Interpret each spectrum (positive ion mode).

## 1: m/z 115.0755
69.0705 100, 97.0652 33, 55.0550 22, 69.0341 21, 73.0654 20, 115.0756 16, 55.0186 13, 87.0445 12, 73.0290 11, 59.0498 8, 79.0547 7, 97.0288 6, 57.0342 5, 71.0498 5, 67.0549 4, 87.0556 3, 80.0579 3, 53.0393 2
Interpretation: C6H11O2+; most likely C6H10O2 as [M+H]+. No structure assigned. Class: Lactones. Confidence 0.98. Elutes at 0.2 min.
Fragment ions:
  115.0756 precursor
  97.0652 C6H9O+
  87.0445 C4H7O2+
  79.0547 C6H7+
  73.0654 C4H9O+
  73.0290 C3H5O2+
  71.0498 C4H7O+
  69.0705 C5H9+
  69.0341 C4H5O+
  59.0498 C3H7O+
  57.0342 C3H5O+
  55.0550 C4H7+
  55.0186 C3H3O+

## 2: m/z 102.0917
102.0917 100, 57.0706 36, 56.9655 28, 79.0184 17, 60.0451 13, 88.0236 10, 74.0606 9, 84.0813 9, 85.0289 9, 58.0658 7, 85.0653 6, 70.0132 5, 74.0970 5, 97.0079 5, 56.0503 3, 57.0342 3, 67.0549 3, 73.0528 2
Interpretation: Ion formula C5H12NO+; adduct and structure open. Confidence 0.90. Elutes at 0.5 min.
Fragment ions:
  102.0917 precursor
  85.0653 C5H9O+
  84.0813 C5H10N+
  74.0970 C4H12N+
  74.0606 C3H8NO+
  67.0549 C5H7+
  60.0451 C2H6NO+
  58.0658 C3H8N+
  57.0706 C4H9+
  57.0342 C3H5O+
  56.0503 C3H6N+

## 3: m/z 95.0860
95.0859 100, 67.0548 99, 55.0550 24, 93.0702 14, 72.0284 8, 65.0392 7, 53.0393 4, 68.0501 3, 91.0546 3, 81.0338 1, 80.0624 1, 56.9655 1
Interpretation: Ion formula C7H11+; adduct and structure open. Confidence 1.00. Elutes at 0.7 min.
Fragment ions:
  95.0859 precursor
  67.0548 C5H7+
  65.0392 C5H5+
  55.0550 C4H7+

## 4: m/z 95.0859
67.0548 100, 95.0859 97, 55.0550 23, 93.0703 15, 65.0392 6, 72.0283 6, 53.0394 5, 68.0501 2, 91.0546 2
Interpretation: Ion formula C7H11+; adduct and structure open. Confidence 1.00. Elutes at 0.9 min.
Ranked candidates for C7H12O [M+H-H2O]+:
  2E,4Z-Heptadien-1-ol, CCC=CC=CCO (0.13)
  something else (0.87)
Fragment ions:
  95.0859 precursor
  67.0548 C5H7+
  65.0392 C5H5+
  55.0550 C4H7+
  53.0394 C4H5+

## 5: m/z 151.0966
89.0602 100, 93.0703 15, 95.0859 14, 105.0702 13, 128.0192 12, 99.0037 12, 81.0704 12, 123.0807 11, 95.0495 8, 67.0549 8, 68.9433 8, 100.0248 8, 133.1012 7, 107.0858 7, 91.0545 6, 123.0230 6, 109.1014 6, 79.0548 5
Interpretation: C6H15O4+; most likely C6H14O4 as [M+H]+. No structure assigned. Confidence 0.90. Elutes at 0.6 min.
Ranked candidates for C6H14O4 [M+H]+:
  Triethylene glycol, OCCOCCOCCO (0.33)
  something else (0.67)
Fragment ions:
  89.0602 C4H9O2+
  79.0548 C6H7+
  67.0549 C5H7+

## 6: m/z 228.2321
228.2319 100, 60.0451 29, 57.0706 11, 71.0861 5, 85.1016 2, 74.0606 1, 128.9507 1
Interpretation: C14H30NO+; most likely C14H29NO as [M+H]+. No structure assigned. Confidence 0.94. Elutes at 0.9 min.
Ranked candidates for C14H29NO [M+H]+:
  N-dodecylacetamide, CCCCCCCCCCCCNC(C)=O (0.48)
  something else (0.52)
Fragment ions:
  228.2319 precursor
  85.1016 C6H13+
  71.0861 C5H11+
  60.0451 C2H6NO+
  57.0706 C4H9+

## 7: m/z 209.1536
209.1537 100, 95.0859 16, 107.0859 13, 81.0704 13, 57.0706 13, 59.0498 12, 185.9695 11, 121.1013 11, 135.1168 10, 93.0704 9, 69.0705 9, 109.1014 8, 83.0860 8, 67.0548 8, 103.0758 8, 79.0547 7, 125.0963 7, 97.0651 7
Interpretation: C13H21O2+; most likely C13H20O2 as [M+H]+. No structure assigned. Confidence 0.72. Elutes at 0.6 min.
Fragment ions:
  209.1537 precursor
  135.1168 C10H15+
  125.0963 C8H13O+
  121.1013 C9H13+
  109.1014 C8H13+
  107.0859 C8H11+
  103.0758 C5H11O2+
  97.0651 C6H9O+
  95.0859 C7H11+
  93.0704 C7H9+
  83.0860 C6H11+
  81.0704 C6H9+
  79.0547 C6H7+
  69.0705 C5H9+
  67.0548 C5H7+
  59.0498 C3H7O+
  57.0706 C4H9+

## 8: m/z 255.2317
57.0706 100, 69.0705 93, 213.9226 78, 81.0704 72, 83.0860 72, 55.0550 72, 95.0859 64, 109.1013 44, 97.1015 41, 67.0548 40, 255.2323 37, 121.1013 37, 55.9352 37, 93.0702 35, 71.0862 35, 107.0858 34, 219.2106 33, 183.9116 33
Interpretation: Ion formula C16H31O2+; adduct and structure open. Confidence 0.99. Elutes at 1.0 min.
Fragment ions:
  255.2323 precursor
  219.2106 C16H27+
  121.1013 C9H13+
  109.1013 C8H13+
  107.0858 C8H11+
  97.1015 C7H13+
  95.0859 C7H11+
  93.0702 C7H9+
  83.0860 C6H11+
  81.0704 C6H9+
  71.0862 C5H11+
  69.0705 C5H9+
  67.0548 C5H7+
  57.0706 C4H9+
  55.0550 C4H7+

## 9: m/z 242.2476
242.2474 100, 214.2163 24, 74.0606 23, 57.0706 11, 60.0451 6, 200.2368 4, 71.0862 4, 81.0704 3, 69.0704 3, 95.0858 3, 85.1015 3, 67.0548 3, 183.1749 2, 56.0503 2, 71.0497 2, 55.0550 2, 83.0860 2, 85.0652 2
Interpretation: C15H32NO+; most likely C15H31NO as [M+H]+. No structure assigned. Confidence 0.90. Elutes at 1.0 min.
Fragment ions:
  242.2474 precursor
  214.2163 C13H28NO+
  200.2368 C13H30N+
  183.1749 C12H23O+
  95.0858 C7H11+
  85.1015 C6H13+
  85.0652 C5H9O+
  83.0860 C6H11+
  81.0704 C6H9+
  74.0606 C3H8NO+
  71.0862 C5H11+
  71.0497 C4H7O+
  69.0704 C5H9+
  67.0548 C5H7+
  60.0451 C2H6NO+
  57.0706 C4H9+
  56.0503 C3H6N+
  55.0550 C4H7+

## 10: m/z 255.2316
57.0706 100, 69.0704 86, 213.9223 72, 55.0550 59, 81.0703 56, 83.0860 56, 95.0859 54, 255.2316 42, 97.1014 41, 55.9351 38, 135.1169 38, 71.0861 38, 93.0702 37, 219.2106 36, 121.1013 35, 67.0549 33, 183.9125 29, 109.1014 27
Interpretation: Ion formula C16H31O2+; adduct and structure open. Confidence 0.99. Elutes at 0.8 min.
Fragment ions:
  255.2316 precursor
  219.2106 C16H27+
  135.1169 C10H15+
  121.1013 C9H13+
  109.1014 C8H13+
  97.1014 C7H13+
  95.0859 C7H11+
  93.0702 C7H9+
  83.0860 C6H11+
  81.0703 C6H9+
  71.0861 C5H11+
  69.0704 C5H9+
  67.0549 C5H7+
  57.0706 C4H9+
  55.0550 C4H7+

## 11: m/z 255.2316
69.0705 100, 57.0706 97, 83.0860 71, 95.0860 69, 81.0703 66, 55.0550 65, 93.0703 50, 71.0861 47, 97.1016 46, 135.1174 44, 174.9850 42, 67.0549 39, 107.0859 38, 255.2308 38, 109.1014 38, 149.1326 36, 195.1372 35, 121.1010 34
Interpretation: Ion formula C16H31O2+; adduct and structure open. Class: Fatty Acyls. Confidence 1.00. Elutes at 0.7 min.
Fragment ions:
  255.2308 precursor
  135.1174 C10H15+
  121.1010 C9H13+
  109.1014 C8H13+
  107.0859 C8H11+
  97.1016 C7H13+
  95.0860 C7H11+
  93.0703 C7H9+
  83.0860 C6H11+
  81.0703 C6H9+
  71.0861 C5H11+
  69.0705 C5H9+
  67.0549 C5H7+
  57.0706 C4H9+
  55.0550 C4H7+

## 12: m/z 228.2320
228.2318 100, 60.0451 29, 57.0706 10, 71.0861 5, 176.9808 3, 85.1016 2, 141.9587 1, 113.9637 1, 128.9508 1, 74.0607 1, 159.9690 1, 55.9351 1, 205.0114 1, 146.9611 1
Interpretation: C14H30NO+; most likely C14H29NO as [M+H]+. No structure assigned. Confidence 0.92. Elutes at 0.7 min.
Ranked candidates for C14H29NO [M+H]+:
  N-dodecylacetamide, CCCCCCCCCCCCNC(C)=O (0.48)
  something else (0.52)
Fragment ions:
  228.2318 precursor
  85.1016 C6H13+
  71.0861 C5H11+
  60.0451 C2H6NO+
  57.0706 C4H9+

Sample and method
Instrument: Q Exactive
Study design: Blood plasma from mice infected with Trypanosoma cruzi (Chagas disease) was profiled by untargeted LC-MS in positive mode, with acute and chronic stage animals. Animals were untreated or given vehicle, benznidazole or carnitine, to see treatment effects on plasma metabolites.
Method: polar C18, positive mode, Q Exactive
Run type: blank
Study: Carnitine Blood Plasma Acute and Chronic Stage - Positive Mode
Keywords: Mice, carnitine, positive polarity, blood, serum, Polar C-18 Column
